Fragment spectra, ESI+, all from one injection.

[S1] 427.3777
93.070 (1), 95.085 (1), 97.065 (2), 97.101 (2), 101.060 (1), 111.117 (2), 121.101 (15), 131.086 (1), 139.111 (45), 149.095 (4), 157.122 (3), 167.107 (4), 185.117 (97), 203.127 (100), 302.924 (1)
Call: Fragments: 203.127 C10H19O4+, 185.117 C10H17O3+, 139.111 C9H15O+, 121.101 C9H13+. C26H51O4+; most likely C26H50O4 as [M+H]+. No structure assigned. Eluted at 49.3 min.
Structure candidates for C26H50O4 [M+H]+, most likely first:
  bis (2ethylhexyl) sebacate, CCCCC(CC)COC(=O)CCCCCCCCC(=O)OCC(CC)CCCC, p=0.22
  Dioctyl sebacate, CCCCCCCCOC(=O)CCCCCCCCC(=O)OCCCCCCCC, p=0.09
  none of these, p=0.69

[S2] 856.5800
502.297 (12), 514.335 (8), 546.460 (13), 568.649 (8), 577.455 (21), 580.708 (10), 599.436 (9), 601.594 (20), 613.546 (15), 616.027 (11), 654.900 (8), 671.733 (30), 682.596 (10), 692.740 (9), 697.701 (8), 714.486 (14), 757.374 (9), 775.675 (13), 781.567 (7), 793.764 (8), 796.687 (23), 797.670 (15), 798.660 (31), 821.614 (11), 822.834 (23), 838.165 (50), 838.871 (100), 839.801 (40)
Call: No annotation. Eluted at 50.7 min.

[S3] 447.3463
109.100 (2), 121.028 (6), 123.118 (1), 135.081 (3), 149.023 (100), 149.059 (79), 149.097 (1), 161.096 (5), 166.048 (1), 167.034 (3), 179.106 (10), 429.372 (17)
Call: Fragment formulas: 179.106 C11H15O2+, 149.059 C9H9O2+, 149.023 C8H5O3+. Best ion formula, uncertain: C28H47O4+. Eluted at 51.2 min.

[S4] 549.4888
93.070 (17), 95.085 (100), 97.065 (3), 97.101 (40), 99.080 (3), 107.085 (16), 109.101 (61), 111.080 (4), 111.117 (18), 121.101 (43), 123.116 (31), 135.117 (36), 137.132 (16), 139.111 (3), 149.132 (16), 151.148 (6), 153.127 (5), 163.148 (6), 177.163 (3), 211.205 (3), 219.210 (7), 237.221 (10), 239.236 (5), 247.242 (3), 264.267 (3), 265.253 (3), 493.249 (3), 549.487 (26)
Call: C35H65O4+; most likely C35H66O5 as [M+H-H2O]+. No structure assigned. Eluted at 49.6 min.

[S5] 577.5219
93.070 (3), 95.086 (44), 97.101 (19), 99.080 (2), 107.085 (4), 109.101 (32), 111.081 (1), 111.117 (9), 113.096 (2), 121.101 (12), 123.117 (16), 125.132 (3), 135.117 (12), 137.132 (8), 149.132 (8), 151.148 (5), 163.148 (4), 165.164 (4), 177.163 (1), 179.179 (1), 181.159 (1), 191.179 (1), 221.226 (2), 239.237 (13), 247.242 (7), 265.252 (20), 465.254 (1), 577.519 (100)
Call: C37H69O4+; most likely C37H70O5 as [M+H-H2O]+. No structure assigned. Likely class: Glycerolipids. Eluted at 50.5 min.

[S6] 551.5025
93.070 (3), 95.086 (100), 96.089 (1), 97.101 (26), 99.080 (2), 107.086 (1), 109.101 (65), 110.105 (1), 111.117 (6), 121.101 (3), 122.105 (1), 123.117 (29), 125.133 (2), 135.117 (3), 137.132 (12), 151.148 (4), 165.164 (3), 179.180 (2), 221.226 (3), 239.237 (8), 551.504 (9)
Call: Ion formula C35H67O4+; adduct and structure open. Likely class: Glycerolipids. Eluted at 50.0 min.

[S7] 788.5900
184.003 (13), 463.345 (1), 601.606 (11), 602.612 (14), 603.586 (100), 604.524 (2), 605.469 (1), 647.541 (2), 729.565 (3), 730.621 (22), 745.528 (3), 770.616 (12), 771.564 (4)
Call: Unknown. Eluted at 49.8 min.

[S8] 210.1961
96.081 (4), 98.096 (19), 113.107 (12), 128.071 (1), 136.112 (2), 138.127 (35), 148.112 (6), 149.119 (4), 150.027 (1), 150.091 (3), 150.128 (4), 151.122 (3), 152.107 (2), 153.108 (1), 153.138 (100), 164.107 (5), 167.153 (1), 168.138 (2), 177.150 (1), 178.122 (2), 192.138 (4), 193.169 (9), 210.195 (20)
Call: C12H24N3+; most likely C12H23N3 as [M+H]+. No structure assigned. Eluted at 50.2 min.

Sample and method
Source: Homo sapiens
MS platform: LTQ Orbitrap Velos
Sample: time: 0 h; treatment: icMERS-CoV infection; extract: MPLEx chloroform/methanol, organic phase; method: lipidomics, positive mode, LTQ Orbitrap Velos, HSS T3 column; material: primary human airway epithelial cells
Title: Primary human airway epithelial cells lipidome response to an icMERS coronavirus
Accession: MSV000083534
